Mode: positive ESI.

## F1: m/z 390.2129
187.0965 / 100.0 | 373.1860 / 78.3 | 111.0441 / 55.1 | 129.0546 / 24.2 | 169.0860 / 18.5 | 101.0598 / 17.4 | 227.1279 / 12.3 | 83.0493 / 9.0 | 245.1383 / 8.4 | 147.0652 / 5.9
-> Composition C18H32NO8+; not identified further. Class: Carboxylic acids and derivatives. Confidence 1.00. Retention time: 9.0 min.
Peaks: m/z 83.0493 C5H7O+; m/z 101.0598 C5H9O2+; m/z 111.0441 C6H7O2+; m/z 129.0546 C6H9O3+; m/z 147.0652 C6H11O4+; m/z 169.0860 C9H13O3+; m/z 187.0965 C9H15O4+; m/z 227.1279 C12H19O4+; m/z 245.1383 C12H21O5+; m/z 373.1860 C18H29O8+ (loss of NH3)

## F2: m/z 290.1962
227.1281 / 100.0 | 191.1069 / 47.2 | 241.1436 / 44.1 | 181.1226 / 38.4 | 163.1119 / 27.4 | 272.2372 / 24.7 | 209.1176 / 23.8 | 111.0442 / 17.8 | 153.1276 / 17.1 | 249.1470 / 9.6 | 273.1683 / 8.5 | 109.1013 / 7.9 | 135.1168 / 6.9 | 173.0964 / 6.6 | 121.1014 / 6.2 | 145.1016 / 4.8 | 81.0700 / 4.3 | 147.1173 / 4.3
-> No confident match or formula. Retention time: 9.2 min.

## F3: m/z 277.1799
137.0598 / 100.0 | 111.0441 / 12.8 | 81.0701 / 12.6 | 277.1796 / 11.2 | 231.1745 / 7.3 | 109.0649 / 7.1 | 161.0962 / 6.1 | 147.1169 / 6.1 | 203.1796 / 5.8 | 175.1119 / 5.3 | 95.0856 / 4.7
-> Composition C17H25O3+; not identified further. Confidence 1.00. Retention time: 8.9 min.
Peaks: m/z 81.0701 C6H9+; m/z 95.0856 C7H11+; m/z 109.0649 C7H9O+; m/z 111.0441 C6H7O2+; m/z 137.0598 C8H9O2+; m/z 147.1169 C11H15+; m/z 161.0962 C11H13O+; m/z 175.1119 C12H15O+; m/z 203.1796 C15H23+ (loss of C2H2O3); m/z 231.1745 C16H23O+ (loss of CH2O2); m/z 277.1796 C17H25O3+ precursor

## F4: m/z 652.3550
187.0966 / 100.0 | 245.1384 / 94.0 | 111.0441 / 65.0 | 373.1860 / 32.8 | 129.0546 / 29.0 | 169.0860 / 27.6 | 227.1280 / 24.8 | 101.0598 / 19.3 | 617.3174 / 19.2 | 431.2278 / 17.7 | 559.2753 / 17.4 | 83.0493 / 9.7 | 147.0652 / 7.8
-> Likely formula C30H50O14 ([M+NH4]+, ion C30H54NO14+). Class: Carboxylic acids and derivatives. Confidence 0.92. Retention time: 9.1 min.
Peaks: m/z 83.0493 C5H7O+; m/z 101.0598 C5H9O2+; m/z 111.0441 C6H7O2+; m/z 129.0546 C6H9O3+; m/z 147.0652 C6H11O4+; m/z 169.0860 C9H13O3+; m/z 187.0966 C9H15O4+; m/z 227.1280 C12H19O4+; m/z 245.1384 C12H21O5+; m/z 373.1860 C18H29O8+; m/z 431.2278 C21H35O9+; m/z 559.2753 C27H43O12+ (loss of C3H11NO2); m/z 617.3174 C30H49O13+ (loss of H2O + NH3)

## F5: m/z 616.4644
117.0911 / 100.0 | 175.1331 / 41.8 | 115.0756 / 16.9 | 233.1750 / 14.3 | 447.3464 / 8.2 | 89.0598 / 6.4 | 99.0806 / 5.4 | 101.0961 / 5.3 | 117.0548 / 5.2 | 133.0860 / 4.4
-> PPG (10), CC(O)COC(C)COC(C)COC(C)COC(C)COC(C)COC(C)COC(C)COC(C)COC(C)CO or a close isomer (C30H62O11, [M+NH4]+). Class: Organooxygen compounds. Confidence 0.94. Retention time: 9.1 min.
Peaks: m/z 89.0598 C4H9O2+; m/z 99.0806 C6H11O+; m/z 101.0961 C6H13O+; m/z 115.0756 C6H11O2+; m/z 117.0548 C5H9O3+; m/z 117.0911 C6H13O2+; m/z 133.0860 C6H13O3+; m/z 175.1331 C9H19O3+; m/z 233.1750 C12H25O4+
Chance of each structure for C30H62O11 [M+NH4]+: PPG (10), CC(O)COC(C)COC(C)COC(C)COC(C)COC(C)COC(C)COC(C)COC(C)COC(C)CO 47%; CC(O)COC(C)COC(C)COC(C)COC(C)COCC(C)OCC(C)OCC(C)OCC(C)OCC(C)O 10%; not listed 43%

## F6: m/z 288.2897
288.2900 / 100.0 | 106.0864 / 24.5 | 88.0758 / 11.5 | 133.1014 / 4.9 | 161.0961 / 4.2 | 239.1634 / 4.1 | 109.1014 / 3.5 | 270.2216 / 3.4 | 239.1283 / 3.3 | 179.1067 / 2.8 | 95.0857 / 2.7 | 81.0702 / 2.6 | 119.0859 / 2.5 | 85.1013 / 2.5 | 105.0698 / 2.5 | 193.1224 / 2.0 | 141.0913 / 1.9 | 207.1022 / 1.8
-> Composition C17H38NO2+; not identified further. Confidence 0.96. Retention time: 8.9 min.
Peaks: m/z 81.0702 C6H9+; m/z 85.1013 C6H13+; m/z 88.0758 C4H10NO+; m/z 95.0857 C7H11+; m/z 106.0864 C4H12NO2+; m/z 109.1014 C8H13+; m/z 288.2900 C17H38NO2+ precursor
Chance of each structure for C17H34O2 [M+NH4]+: Methyl hexadecanoate, CCCCCCCCCCCCCCCC(=O)OC 30%; FA 17:0, CCCCCCCCCCCCCCCCC(=O)O 20%; not listed 50%

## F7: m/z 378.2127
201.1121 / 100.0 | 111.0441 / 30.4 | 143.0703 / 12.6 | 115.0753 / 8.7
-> Likely formula C17H28O8 ([M+NH4]+, ion C17H32NO8+). Confidence 1.00. Retention time: 9.2 min.
Peaks: m/z 111.0441 C6H7O2+; m/z 115.0753 C6H11O2+; m/z 143.0703 C7H11O3+; m/z 201.1121 C10H17O4+

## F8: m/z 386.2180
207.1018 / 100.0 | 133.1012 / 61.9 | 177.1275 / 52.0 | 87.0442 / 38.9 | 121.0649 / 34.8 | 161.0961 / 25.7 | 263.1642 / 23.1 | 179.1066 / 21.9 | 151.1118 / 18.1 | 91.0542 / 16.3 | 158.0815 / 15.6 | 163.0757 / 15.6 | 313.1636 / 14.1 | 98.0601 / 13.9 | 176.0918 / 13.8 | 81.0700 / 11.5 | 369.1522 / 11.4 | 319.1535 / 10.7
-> Composition C19H32NO7+; not identified further. Confidence 0.98. Retention time: 8.9 min.
Peaks: m/z 81.0700 C6H9+; m/z 87.0442 C4H7O2+; m/z 91.0542 C7H7+; m/z 98.0601 C5H8NO+; m/z 121.0649 C8H9O+; m/z 133.1012 C10H13+; m/z 151.1118 C10H15O+; m/z 158.0815 C7H12NO3+; m/z 161.0961 C11H13O+; m/z 163.0757 C10H11O2+; m/z 176.0918 C7H14NO4+; m/z 177.1275 C12H17O+; m/z 179.1066 C11H15O2+; m/z 207.1018 C12H15O3+; m/z 263.1642 C16H23O3+; m/z 319.1535 C18H23O5+ (loss of CH9NO2)

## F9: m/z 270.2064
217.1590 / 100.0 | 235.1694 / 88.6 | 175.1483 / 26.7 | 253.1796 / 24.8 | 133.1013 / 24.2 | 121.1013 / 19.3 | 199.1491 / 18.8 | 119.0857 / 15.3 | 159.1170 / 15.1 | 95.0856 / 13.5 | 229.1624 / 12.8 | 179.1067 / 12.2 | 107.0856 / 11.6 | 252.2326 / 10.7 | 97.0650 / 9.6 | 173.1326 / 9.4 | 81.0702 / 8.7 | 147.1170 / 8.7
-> Likely formula C15H24O3 ([M+NH4]+, ion C15H28NO3+). Confidence 0.99. Retention time: 8.7 min.
Peaks: m/z 81.0702 C6H9+; m/z 95.0856 C7H11+; m/z 97.0650 C6H9O+; m/z 107.0856 C8H11+; m/z 119.0857 C9H11+; m/z 121.1013 C9H13+; m/z 133.1013 C10H13+; m/z 147.1170 C11H15+; m/z 159.1170 C12H15+; m/z 173.1326 C13H17+ (loss of C2H11NO3); m/z 175.1483 C13H19+ (loss of C2H9NO3); m/z 199.1491 C15H19+ (loss of H9NO3); m/z 217.1590 C15H21O+ (loss of 2 H2O + NH3); m/z 235.1694 C15H23O2+ (loss of H2O + NH3); m/z 253.1796 C15H25O3+ (loss of NH3)

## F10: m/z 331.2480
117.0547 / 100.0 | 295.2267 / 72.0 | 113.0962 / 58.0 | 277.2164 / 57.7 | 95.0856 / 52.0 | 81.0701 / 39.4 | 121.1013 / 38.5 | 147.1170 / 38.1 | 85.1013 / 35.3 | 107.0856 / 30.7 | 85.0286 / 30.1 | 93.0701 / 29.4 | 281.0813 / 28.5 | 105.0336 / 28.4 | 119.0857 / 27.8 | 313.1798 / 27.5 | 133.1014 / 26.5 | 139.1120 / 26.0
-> Likely formula C18H34O5 ([M+H]+, ion C18H35O5+). Confidence 0.91. Retention time: 9.1 min.
Peaks: m/z 81.0701 C6H9+; m/z 85.0286 C4H5O2+; m/z 85.1013 C6H13+; m/z 93.0701 C7H9+; m/z 95.0856 C7H11+; m/z 105.0336 C7H5O+; m/z 107.0856 C8H11+; m/z 113.0962 C7H13O+; m/z 117.0547 C5H9O3+; m/z 119.0857 C9H11+; m/z 121.1013 C9H13+; m/z 133.1014 C10H13+; m/z 139.1120 C9H15O+; m/z 147.1170 C11H15+; m/z 277.2164 C18H29O2+ (loss of 3 H2O); m/z 295.2267 C18H31O3+ (loss of 2 H2O)

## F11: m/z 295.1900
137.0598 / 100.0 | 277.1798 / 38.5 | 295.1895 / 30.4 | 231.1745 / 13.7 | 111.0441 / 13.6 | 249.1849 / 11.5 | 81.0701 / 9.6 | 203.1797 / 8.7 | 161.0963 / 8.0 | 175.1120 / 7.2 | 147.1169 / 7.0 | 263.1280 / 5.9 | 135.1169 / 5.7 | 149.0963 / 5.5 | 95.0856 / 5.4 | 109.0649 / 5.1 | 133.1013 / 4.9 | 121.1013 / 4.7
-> Composition C17H27O4+; not identified further. Confidence 0.99. Retention time: 8.9 min.
Peaks: m/z 81.0701 C6H9+; m/z 95.0856 C7H11+; m/z 109.0649 C7H9O+; m/z 111.0441 C6H7O2+; m/z 121.1013 C9H13+; m/z 133.1013 C10H13+; m/z 135.1169 C10H15+; m/z 137.0598 C8H9O2+; m/z 147.1169 C11H15+; m/z 149.0963 C10H13O+; m/z 161.0963 C11H13O+; m/z 175.1120 C12H15O+; m/z 203.1797 C15H23+ (loss of C2H4O4); m/z 231.1745 C16H23O+ (loss of CH2O2 + H2O); m/z 249.1849 C16H25O2+ (loss of CH2O2); m/z 277.1798 C17H25O3+ (loss of H2O); m/z 295.1895 C17H27O4+ precursor

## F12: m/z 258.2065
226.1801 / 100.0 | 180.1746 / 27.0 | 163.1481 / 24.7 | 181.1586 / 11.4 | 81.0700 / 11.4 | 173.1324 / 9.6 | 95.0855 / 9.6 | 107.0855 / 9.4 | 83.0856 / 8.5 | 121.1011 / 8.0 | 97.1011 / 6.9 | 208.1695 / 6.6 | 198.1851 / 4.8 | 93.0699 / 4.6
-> Composition C14H28NO3+; not identified further. Class: Fatty Acyls. Confidence 1.00. Retention time: 9.1 min.
Peaks: m/z 81.0700 C6H9+; m/z 83.0856 C6H11+; m/z 93.0699 C7H9+; m/z 95.0855 C7H11+; m/z 97.1011 C7H13+; m/z 107.0855 C8H11+; m/z 121.1011 C9H13+; m/z 163.1481 C12H19+ (loss of C2H9NO3); m/z 173.1324 C13H17+ (loss of CH11NO3); m/z 180.1746 C12H22N+ (loss of C2H6O3); m/z 181.1586 C12H21O+ (loss of C2H7NO2); m/z 198.1851 C12H24NO+ (loss of C2H4O2); m/z 208.1695 C13H22NO+ (loss of CH6O2); m/z 226.1801 C13H24NO2+ (loss of CH4O)

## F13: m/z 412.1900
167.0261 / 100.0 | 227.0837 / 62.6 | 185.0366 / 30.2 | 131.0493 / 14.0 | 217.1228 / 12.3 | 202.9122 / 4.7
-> Likely formula C21H27ClO5 ([M+NH4]+, ion C21H31ClNO5+). Confidence 0.96. Retention time: 9.0 min.
Peaks: m/z 131.0493 C9H7O+; m/z 167.0261 C9H8ClO+; m/z 185.0366 C9H10ClO2+; m/z 217.1228 C14H17O2+; m/z 227.0837 C12H16ClO2+
Chance of each structure for C21H27ClO5 [M+NH4]+: CC(C)(c1ccc(OCC(O)CO)cc1)c1ccc(OCC(O)CCl)cc1 21%; not listed 79%

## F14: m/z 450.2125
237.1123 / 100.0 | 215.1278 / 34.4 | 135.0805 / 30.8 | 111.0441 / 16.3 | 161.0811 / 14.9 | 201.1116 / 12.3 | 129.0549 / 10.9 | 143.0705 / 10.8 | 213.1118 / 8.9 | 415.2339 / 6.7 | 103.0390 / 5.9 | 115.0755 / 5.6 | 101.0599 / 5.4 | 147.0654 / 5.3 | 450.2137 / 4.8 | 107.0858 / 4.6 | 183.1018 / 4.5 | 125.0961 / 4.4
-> Likely formula C23H28O8 ([M+NH4]+, ion C23H32NO8+). Class: Benzene and substituted derivatives. Confidence 0.95. Retention time: 8.9 min.
Peaks: m/z 101.0599 C5H9O2+; m/z 103.0390 C4H7O3+; m/z 107.0858 C8H11+; m/z 111.0441 C6H7O2+; m/z 115.0755 C6H11O2+; m/z 125.0961 C8H13O+; m/z 129.0549 C6H9O3+; m/z 135.0805 C9H11O+; m/z 143.0705 C7H11O3+; m/z 147.0654 C6H11O4+; m/z 161.0811 C7H13O4+; m/z 183.1018 C10H15O3+; m/z 201.1116 C10H17O4+; m/z 213.1118 C11H17O4+; m/z 215.1278 C11H19O4+; m/z 237.1123 C13H17O4+; m/z 450.2137 C23H32NO8+ precursor

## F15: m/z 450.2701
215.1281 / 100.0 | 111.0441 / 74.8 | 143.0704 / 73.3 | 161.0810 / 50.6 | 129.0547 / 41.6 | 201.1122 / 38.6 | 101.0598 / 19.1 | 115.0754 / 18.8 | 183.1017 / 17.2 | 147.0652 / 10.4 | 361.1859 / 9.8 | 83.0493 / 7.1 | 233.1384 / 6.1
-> Likely formula C21H36O9 ([M+NH4]+, ion C21H40NO9+). Confidence 0.98. Retention time: 8.8 min.
Peaks: m/z 83.0493 C5H7O+; m/z 101.0598 C5H9O2+; m/z 111.0441 C6H7O2+; m/z 115.0754 C6H11O2+; m/z 129.0547 C6H9O3+; m/z 143.0704 C7H11O3+; m/z 147.0652 C6H11O4+; m/z 161.0810 C7H13O4+; m/z 183.1017 C10H15O3+; m/z 201.1122 C10H17O4+; m/z 215.1281 C11H19O4+; m/z 233.1384 C11H21O5+; m/z 361.1859 C17H29O8+ (loss of C4H11NO)

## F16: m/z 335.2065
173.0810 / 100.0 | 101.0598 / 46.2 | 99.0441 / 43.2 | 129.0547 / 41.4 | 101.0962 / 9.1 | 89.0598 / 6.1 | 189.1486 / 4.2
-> Likely formula C16H30O7 ([M+H]+, ion C16H31O7+). Confidence 0.99. Retention time: 8.7 min.
Peaks: m/z 89.0598 C4H9O2+; m/z 99.0441 C5H7O2+; m/z 101.0598 C5H9O2+; m/z 101.0962 C6H13O+; m/z 129.0547 C6H9O3+; m/z 173.0810 C8H13O4+; m/z 189.1486 C10H21O3+
Chance of each structure for C16H30O7 [M+H]+: CCCCOCCOCCOCCOC(=O)CCCC(=O)OC (in silico) 15%; not listed 85%

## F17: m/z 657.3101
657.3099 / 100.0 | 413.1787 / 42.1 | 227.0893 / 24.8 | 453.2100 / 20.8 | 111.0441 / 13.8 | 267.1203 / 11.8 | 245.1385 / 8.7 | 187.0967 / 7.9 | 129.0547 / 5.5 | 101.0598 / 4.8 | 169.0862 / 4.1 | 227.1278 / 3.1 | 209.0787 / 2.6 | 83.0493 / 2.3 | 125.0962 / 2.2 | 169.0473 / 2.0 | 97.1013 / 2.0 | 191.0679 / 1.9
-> Likely formula C30H50O14 ([M+Na]+, ion C30H50NaO14+). Class: Carboxylic acids and derivatives. Confidence 0.96. Retention time: 9.0 min.
Peaks: m/z 83.0493 C5H7O+; m/z 97.1013 C7H13+; m/z 101.0598 C5H9O2+; m/z 111.0441 C6H7O2+; m/z 125.0962 C8H13O+; m/z 129.0547 C6H9O3+; m/z 169.0473 C6H10NaO4+; m/z 169.0862 C9H13O3+; m/z 187.0967 C9H15O4+; m/z 191.0679 C9H12NaO3+; m/z 209.0787 C9H14NaO4+; m/z 227.0893 C9H16NaO5+; m/z 227.1278 C12H19O4+; m/z 245.1385 C12H21O5+; m/z 267.1203 C12H20NaO5+; m/z 413.1787 C18H30NaO9+; m/z 453.2100 C21H34NaO9+; m/z 657.3099 C30H50NaO14+ precursor

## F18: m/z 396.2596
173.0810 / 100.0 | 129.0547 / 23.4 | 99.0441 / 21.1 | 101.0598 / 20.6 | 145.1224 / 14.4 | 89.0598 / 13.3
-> Likely formula C18H34O8 ([M+NH4]+, ion C18H38NO8+). Confidence 1.00. Retention time: 8.7 min.
Peaks: m/z 89.0598 C4H9O2+; m/z 99.0441 C5H7O2+; m/z 101.0598 C5H9O2+; m/z 129.0547 C6H9O3+; m/z 145.1224 C8H17O2+; m/z 173.0810 C8H13O4+
Chance of each structure for C18H34O8 [M+NH4]+: CCCCOCCOCCOCCOCCOC(=O)CCCC(=O)OC (in silico) 19%; not listed 81%

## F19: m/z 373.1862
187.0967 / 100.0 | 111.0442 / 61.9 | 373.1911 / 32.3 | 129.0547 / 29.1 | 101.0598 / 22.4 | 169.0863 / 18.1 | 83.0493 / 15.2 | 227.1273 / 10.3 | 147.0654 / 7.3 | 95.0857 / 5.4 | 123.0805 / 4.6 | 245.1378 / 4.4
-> Composition C18H29O8+; not identified further. Confidence 0.96. Retention time: 9.1 min.
Peaks: m/z 83.0493 C5H7O+; m/z 95.0857 C7H11+; m/z 101.0598 C5H9O2+; m/z 111.0442 C6H7O2+; m/z 123.0805 C8H11O+; m/z 129.0547 C6H9O3+; m/z 147.0654 C6H11O4+; m/z 169.0863 C9H13O3+; m/z 187.0967 C9H15O4+; m/z 227.1273 C12H19O4+; m/z 245.1378 C12H21O5+

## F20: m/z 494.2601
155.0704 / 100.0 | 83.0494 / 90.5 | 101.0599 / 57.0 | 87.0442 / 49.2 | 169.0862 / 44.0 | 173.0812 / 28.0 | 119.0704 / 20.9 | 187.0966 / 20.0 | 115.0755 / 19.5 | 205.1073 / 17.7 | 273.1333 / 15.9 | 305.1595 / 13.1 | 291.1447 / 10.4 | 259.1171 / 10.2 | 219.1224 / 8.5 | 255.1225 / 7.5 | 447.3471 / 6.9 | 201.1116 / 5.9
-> Likely formula C22H36O11 ([M+NH4]+, ion C22H40NO11+). Class: Carboxylic acids and derivatives. Confidence 1.00. Retention time: 9.1 min.
Peaks: m/z 83.0494 C5H7O+; m/z 87.0442 C4H7O2+; m/z 101.0599 C5H9O2+; m/z 115.0755 C6H11O2+; m/z 119.0704 C5H11O3+; m/z 155.0704 C8H11O3+; m/z 169.0862 C9H13O3+; m/z 173.0812 C8H13O4+; m/z 187.0966 C9H15O4+; m/z 201.1116 C10H17O4+; m/z 205.1073 C9H17O5+; m/z 219.1224 C10H19O5+; m/z 255.1225 C13H19O5+; m/z 259.1171 C12H19O6+; m/z 273.1333 C13H21O6+; m/z 291.1447 C13H23O7+; m/z 305.1595 C14H25O7+

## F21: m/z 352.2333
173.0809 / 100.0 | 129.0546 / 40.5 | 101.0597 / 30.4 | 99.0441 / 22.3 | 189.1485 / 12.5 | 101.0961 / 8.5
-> Likely formula C16H30O7 ([M+NH4]+, ion C16H34NO7+). Confidence 0.98. Retention time: 8.7 min.
Peaks: m/z 99.0441 C5H7O2+; m/z 101.0597 C5H9O2+; m/z 101.0961 C6H13O+; m/z 129.0546 C6H9O3+; m/z 173.0809 C8H13O4+; m/z 189.1485 C10H21O3+
Chance of each structure for C16H30O7 [M+NH4]+: CCCCOCCOCCOCCOC(=O)CCCC(=O)OC (in silico) 18%; not listed 82%

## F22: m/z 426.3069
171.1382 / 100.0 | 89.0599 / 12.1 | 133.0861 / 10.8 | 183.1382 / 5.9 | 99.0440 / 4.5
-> Likely formula C20H40O8 ([M+NH4]+, ion C20H44NO8+). Confidence 0.96. Retention time: 8.9 min.
Peaks: m/z 89.0599 C4H9O2+; m/z 99.0440 C5H7O2+; m/z 133.0861 C6H13O3+; m/z 171.1382 C10H19O2+; m/z 183.1382 C11H19O2+

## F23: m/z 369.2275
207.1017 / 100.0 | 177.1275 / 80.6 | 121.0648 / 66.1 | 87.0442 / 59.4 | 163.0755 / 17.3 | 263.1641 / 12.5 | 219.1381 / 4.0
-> Composition C20H33O6+; not identified further. Class: Benzene and substituted derivatives. Confidence 1.00. Retention time: 8.8 min.
Peaks: m/z 87.0442 C4H7O2+; m/z 121.0648 C8H9O+; m/z 163.0755 C10H11O2+; m/z 177.1275 C12H17O+; m/z 207.1017 C12H15O3+; m/z 219.1381 C14H19O2+; m/z 263.1641 C16H23O3+

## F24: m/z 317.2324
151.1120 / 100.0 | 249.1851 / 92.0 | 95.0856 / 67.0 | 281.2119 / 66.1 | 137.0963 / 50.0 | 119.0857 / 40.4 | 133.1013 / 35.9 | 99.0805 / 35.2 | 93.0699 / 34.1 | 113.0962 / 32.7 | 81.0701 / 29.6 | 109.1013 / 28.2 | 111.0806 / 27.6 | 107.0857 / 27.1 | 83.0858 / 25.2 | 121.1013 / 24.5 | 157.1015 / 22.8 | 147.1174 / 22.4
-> Likely formula C17H32O5 ([M+H]+, ion C17H33O5+). Confidence 0.92. Retention time: 9.0 min.
Peaks: m/z 81.0701 C6H9+; m/z 83.0858 C6H11+; m/z 93.0699 C7H9+; m/z 95.0856 C7H11+; m/z 99.0805 C6H11O+; m/z 107.0857 C8H11+; m/z 109.1013 C8H13+; m/z 111.0806 C7H11O+; m/z 113.0962 C7H13O+; m/z 119.0857 C9H11+; m/z 121.1013 C9H13+; m/z 133.1013 C10H13+; m/z 137.0963 C9H13O+; m/z 147.1174 C11H15+; m/z 151.1120 C10H15O+; m/z 157.1015 C12H13+; m/z 249.1851 C16H25O2+ (loss of CH8O3); m/z 281.2119 C17H29O3+ (loss of 2 H2O)

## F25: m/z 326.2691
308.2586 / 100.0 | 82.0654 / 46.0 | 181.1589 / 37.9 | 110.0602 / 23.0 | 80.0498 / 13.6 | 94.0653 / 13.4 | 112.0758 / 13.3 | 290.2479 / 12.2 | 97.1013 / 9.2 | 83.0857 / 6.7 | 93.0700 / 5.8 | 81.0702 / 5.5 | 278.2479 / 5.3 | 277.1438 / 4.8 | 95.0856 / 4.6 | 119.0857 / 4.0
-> Composition C19H36NO3+; not identified further. Confidence 0.99. Retention time: 8.8 min.
Peaks: m/z 80.0498 C5H6N+; m/z 81.0702 C6H9+; m/z 82.0654 C5H8N+; m/z 83.0857 C6H11+; m/z 93.0700 C7H9+; m/z 94.0653 C6H8N+; m/z 95.0856 C7H11+; m/z 97.1013 C7H13+; m/z 110.0602 C6H8NO+; m/z 112.0758 C6H10NO+; m/z 119.0857 C9H11+; m/z 181.1589 C12H21O+; m/z 278.2479 C18H32NO+ (loss of CH4O2); m/z 290.2479 C19H32NO+ (loss of 2 H2O); m/z 308.2586 C19H34NO2+ (loss of H2O)

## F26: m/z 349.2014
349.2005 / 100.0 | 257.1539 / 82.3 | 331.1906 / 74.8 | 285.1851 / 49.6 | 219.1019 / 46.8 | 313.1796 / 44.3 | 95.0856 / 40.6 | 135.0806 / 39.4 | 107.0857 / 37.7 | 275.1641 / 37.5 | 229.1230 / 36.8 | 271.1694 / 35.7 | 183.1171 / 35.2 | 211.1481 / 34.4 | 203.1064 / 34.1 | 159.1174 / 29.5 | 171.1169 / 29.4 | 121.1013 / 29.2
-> Composition C20H29O5+; not identified further. Confidence 1.00. Retention time: 8.9 min.
Peaks: m/z 95.0856 C7H11+; m/z 107.0857 C8H11+; m/z 121.1013 C9H13+; m/z 135.0806 C9H11O+; m/z 159.1174 C12H15+; m/z 171.1169 C13H15+; m/z 183.1171 C14H15+; m/z 203.1064 C13H15O2+; m/z 211.1481 C16H19+; m/z 219.1019 C13H15O3+; m/z 229.1230 C15H17O2+; m/z 257.1539 C17H21O2+ (loss of C3H8O3); m/z 271.1694 C18H23O2+ (loss of C2H6O3); m/z 275.1641 C17H23O3+ (loss of C3H6O2); m/z 285.1851 C19H25O2+ (loss of CH2O2 + H2O); m/z 313.1796 C20H25O3+ (loss of 2 H2O); m/z 331.1906 C20H27O4+ (loss of H2O); m/z 349.2005 C20H29O5+ precursor

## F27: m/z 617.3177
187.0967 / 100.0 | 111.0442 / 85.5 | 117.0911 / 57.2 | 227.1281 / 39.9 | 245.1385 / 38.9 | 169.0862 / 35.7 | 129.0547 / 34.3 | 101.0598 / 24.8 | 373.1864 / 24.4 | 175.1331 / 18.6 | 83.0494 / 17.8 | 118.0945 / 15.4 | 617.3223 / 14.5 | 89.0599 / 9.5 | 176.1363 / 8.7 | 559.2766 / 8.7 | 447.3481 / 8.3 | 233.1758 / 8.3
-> Composition C30H49O13+; not identified further. Confidence 0.97. Retention time: 9.1 min.
Peaks: m/z 83.0494 C5H7O+; m/z 89.0599 C4H9O2+; m/z 101.0598 C5H9O2+; m/z 111.0442 C6H7O2+; m/z 117.0911 C6H13O2+; m/z 129.0547 C6H9O3+; m/z 169.0862 C9H13O3+; m/z 175.1331 C9H19O3+; m/z 187.0967 C9H15O4+; m/z 227.1281 C12H19O4+; m/z 233.1758 C12H25O4+; m/z 245.1385 C12H21O5+; m/z 373.1864 C18H29O8+; m/z 559.2766 C27H43O12+ (loss of C3H6O); m/z 617.3223 C30H49O13+ precursor

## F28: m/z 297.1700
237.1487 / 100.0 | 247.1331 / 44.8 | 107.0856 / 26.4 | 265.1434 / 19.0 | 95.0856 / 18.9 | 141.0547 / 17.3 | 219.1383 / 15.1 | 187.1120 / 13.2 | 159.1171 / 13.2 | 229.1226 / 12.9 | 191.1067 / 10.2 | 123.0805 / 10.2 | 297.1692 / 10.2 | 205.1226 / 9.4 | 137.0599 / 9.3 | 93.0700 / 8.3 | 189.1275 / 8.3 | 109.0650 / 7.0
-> Composition C16H25O5+; not identified further. Confidence 1.00. Retention time: 8.9 min.
Peaks: m/z 93.0700 C7H9+; m/z 95.0856 C7H11+; m/z 107.0856 C8H11+; m/z 109.0650 C7H9O+; m/z 123.0805 C8H11O+; m/z 137.0599 C8H9O2+; m/z 141.0547 C7H9O3+; m/z 159.1171 C12H15+; m/z 187.1120 C13H15O+; m/z 189.1275 C13H17O+; m/z 191.1067 C12H15O2+; m/z 205.1226 C13H17O2+ (loss of C3H8O3); m/z 219.1383 C14H19O2+ (loss of C2H6O3); m/z 229.1226 C15H17O2+ (loss of CH8O3); m/z 237.1487 C14H21O3+ (loss of C2H4O2); m/z 247.1331 C15H19O3+ (loss of CH6O2); m/z 265.1434 C15H21O4+ (loss of CH4O); m/z 297.1692 C16H25O5+ precursor

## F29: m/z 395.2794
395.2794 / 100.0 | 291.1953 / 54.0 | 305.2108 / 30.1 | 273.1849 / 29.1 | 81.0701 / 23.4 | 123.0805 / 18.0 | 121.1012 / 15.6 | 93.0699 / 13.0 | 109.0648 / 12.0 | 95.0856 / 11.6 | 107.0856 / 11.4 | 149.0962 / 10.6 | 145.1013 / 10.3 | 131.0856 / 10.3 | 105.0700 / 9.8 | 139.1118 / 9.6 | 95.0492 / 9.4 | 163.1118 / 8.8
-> Composition C23H39O5+; not identified further. Confidence 0.95. Retention time: 8.7 min.
Peaks: m/z 81.0701 C6H9+; m/z 93.0699 C7H9+; m/z 95.0492 C6H7O+; m/z 95.0856 C7H11+; m/z 105.0700 C8H9+; m/z 107.0856 C8H11+; m/z 109.0648 C7H9O+; m/z 121.1012 C9H13+; m/z 123.0805 C8H11O+; m/z 131.0856 C10H11+; m/z 139.1118 C9H15O+; m/z 145.1013 C11H13+; m/z 149.0962 C10H13O+; m/z 163.1118 C11H15O+; m/z 291.1953 C18H27O3+; m/z 305.2108 C19H29O3+ (loss of C4H10O2); m/z 395.2794 C23H39O5+ precursor

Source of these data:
Source given for the study: environmental samples
Instrument: Q Exactive
Run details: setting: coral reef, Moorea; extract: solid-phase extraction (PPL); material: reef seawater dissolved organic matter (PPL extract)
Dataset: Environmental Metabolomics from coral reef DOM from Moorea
